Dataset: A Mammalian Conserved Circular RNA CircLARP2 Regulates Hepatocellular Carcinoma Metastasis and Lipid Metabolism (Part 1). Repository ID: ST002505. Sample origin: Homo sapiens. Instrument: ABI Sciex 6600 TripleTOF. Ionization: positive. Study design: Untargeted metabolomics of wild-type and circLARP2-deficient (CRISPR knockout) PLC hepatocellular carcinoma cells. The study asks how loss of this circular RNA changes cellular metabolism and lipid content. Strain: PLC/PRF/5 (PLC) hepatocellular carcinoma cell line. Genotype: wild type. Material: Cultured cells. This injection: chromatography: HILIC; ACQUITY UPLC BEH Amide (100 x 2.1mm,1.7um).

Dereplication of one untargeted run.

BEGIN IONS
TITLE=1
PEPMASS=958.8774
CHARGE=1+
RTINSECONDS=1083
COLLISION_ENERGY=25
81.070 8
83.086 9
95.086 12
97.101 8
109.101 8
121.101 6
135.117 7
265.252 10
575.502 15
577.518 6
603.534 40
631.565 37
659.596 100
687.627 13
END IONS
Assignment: Level 3: TG 58:3 | C61H112O6 | [M+NH4]+.
Assigned peaks: 81.070 C6H9+; 83.086 C6H11+; 95.086 C7H11+; 97.101 C7H13+; 109.101 C8H13+; 121.101 C9H13+; 135.117 C10H15+; 265.252 C18H33O+; 575.502 C37H67O4+; 577.518 C37H69O4+; 603.534 C39H71O4+; 631.565 C41H75O4+; 659.596 C43H79O4+; 687.627 C45H83O4+

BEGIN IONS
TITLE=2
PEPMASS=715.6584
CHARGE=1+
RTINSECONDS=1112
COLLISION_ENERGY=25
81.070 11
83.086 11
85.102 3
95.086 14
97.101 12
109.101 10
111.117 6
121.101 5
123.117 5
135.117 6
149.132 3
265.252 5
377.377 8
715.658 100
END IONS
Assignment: C47H87O4+; most likely C47H88O5 as [M+H-H2O]+. No structure assigned. Class: Glycerolipids.
Assigned peaks: 81.070 C6H9+; 83.086 C6H11+; 85.102 C6H13+; 95.086 C7H11+; 97.101 C7H13+; 109.101 C8H13+; 111.117 C8H15+; 121.101 C9H13+; 123.117 C9H15+; 135.117 C10H15+; 149.132 C11H17+; 265.252 C18H33O+; 377.377 C26H49O+; 715.658 C47H87O4+ precursor

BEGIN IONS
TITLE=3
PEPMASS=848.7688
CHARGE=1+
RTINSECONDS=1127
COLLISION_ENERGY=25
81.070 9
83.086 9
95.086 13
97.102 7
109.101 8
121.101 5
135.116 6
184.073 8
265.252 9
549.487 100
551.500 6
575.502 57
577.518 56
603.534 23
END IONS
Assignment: triacylglycerol; TG 50:2; C53H98O6; [M+NH4]+.
Assigned peaks: 81.070 C6H9+; 83.086 C6H11+; 95.086 C7H11+; 97.102 C7H13+; 109.101 C8H13+; 121.101 C9H13+; 135.116 C10H15+; 265.252 C18H33O+; 549.487 C35H65O4+; 575.502 C37H67O4+; 577.518 C37H69O4+; 603.534 C39H71O4+

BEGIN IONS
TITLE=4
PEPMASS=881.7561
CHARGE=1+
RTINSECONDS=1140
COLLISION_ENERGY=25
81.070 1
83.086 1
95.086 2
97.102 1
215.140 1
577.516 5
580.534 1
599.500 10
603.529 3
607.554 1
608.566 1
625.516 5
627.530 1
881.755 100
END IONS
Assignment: C55H102NaO6+; most likely C55H102O6 as [M+Na]+. No structure assigned.
Assigned peaks: 81.070 C6H9+; 83.086 C6H11+; 95.086 C7H11+; 97.102 C7H13+; 577.516 C35H70NaO4+; 599.500 C37H68NaO4+; 625.516 C39H70NaO4+; 881.755 C55H102NaO6+ precursor

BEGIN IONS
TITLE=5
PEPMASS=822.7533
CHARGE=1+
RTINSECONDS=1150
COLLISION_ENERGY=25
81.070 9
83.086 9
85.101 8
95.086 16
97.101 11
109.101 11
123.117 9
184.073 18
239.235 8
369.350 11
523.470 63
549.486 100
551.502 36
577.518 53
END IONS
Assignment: Level 3: TG 48:1 | C51H96O6 | [M+NH4]+. Only the total of carbons and double bonds is known.
Assigned peaks: 81.070 C6H9+; 83.086 C6H11+; 85.101 C6H13+; 95.086 C7H11+; 97.101 C7H13+; 109.101 C8H13+; 123.117 C9H15+; 551.502 C35H67O4+

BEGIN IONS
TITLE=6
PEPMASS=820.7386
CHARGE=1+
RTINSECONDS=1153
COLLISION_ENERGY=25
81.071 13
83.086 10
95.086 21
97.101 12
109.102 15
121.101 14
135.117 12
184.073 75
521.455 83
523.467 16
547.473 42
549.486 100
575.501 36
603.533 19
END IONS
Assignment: Level 3: TG 48:2 | C51H94O6 | [M+NH4]+.
Assigned peaks: 81.071 C6H9+; 83.086 C6H11+; 95.086 C7H11+; 97.101 C7H13+; 109.102 C8H13+; 121.101 C9H13+; 135.117 C10H15+; 547.473 C35H63O4+; 549.486 C35H65O4+

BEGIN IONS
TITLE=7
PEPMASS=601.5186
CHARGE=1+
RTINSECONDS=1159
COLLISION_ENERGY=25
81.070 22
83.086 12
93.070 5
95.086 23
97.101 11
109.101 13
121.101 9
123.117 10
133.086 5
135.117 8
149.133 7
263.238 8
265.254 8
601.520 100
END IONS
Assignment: C39H69O4+; most likely C39H70O5 as [M+H-H2O]+. No structure assigned.
Assigned peaks: 81.070 C6H9+; 83.086 C6H11+; 93.070 C7H9+; 95.086 C7H11+; 97.101 C7H13+; 109.101 C8H13+; 121.101 C9H13+; 123.117 C9H15+; 135.117 C10H15+; 149.133 C11H17+; 263.238 C18H31O+; 265.254 C18H33O+; 601.520 C39H69O4+ precursor

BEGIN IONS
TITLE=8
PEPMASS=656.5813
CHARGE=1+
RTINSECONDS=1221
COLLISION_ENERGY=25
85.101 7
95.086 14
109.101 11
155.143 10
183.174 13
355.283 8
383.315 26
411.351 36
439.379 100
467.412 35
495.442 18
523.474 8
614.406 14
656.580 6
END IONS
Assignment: triacylglycerol; TG 36:0; C39H74O6; [M+NH4]+.
Assigned peaks: 85.101 C6H13+; 95.086 C7H11+; 109.101 C8H13+; 155.143 C10H19O+; 183.174 C12H23O+; 383.315 C23H43O4+; 439.379 C27H51O4+; 495.442 C31H59O4+; 656.580 C39H78NO6+ precursor

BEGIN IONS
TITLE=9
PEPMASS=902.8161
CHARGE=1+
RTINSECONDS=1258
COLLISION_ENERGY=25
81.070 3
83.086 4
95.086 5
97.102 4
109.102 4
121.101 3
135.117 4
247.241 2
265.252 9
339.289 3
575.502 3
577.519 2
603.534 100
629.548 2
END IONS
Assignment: Lipid: TG 54:3 (C57H104O6, [M+NH4]+).
Assigned peaks: 95.086 C7H11+; 109.102 C8H13+; 603.534 C39H71O4+

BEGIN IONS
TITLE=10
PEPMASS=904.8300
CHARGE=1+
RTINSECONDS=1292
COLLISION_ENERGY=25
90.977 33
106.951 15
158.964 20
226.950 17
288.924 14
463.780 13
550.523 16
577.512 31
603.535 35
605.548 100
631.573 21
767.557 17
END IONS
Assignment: Level 3: TG 54:2 | C57H106O6 | [M+NH4]+.
Assigned peaks: 603.535 C39H71O4+

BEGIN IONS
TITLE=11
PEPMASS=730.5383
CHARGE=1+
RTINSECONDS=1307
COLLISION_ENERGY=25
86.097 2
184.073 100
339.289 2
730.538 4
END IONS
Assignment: Fragments are those of a phosphatidylcholine. Mass fits PC 32:2, C40H76NO8P, as [M+H]+.
Assigned peaks: 184.073 C5H15NO4P+; 730.538 C40H77NO8P+ precursor

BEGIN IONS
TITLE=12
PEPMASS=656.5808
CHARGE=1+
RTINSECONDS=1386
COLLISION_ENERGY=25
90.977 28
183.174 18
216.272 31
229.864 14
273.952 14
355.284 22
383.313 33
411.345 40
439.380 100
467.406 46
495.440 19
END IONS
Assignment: [M+NH4]+ of TG 36:0, C39H74O6 (rule-based lipid annotation).
Assigned peaks: 183.174 C12H23O+; 355.284 C21H39O4+; 439.380 C27H51O4+; 495.440 C31H59O4+

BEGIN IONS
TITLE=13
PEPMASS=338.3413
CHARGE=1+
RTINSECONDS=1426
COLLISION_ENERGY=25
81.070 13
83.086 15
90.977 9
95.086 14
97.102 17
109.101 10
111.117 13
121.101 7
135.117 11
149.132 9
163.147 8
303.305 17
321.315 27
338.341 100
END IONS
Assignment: Lipid FA 22:1 amide (C22H43NO, [M+H]+); chains and positions are not fixed.
Assigned peaks: 81.070 C6H9+; 83.086 C6H11+; 95.086 C7H11+; 97.102 C7H13+; 109.101 C8H13+; 111.117 C8H15+; 121.101 C9H13+; 135.117 C10H15+; 149.132 C11H17+; 303.305 C22H39+ (loss of H2O + NH3); 321.315 C22H41O+ (loss of NH3); 338.341 C22H44NO+ precursor
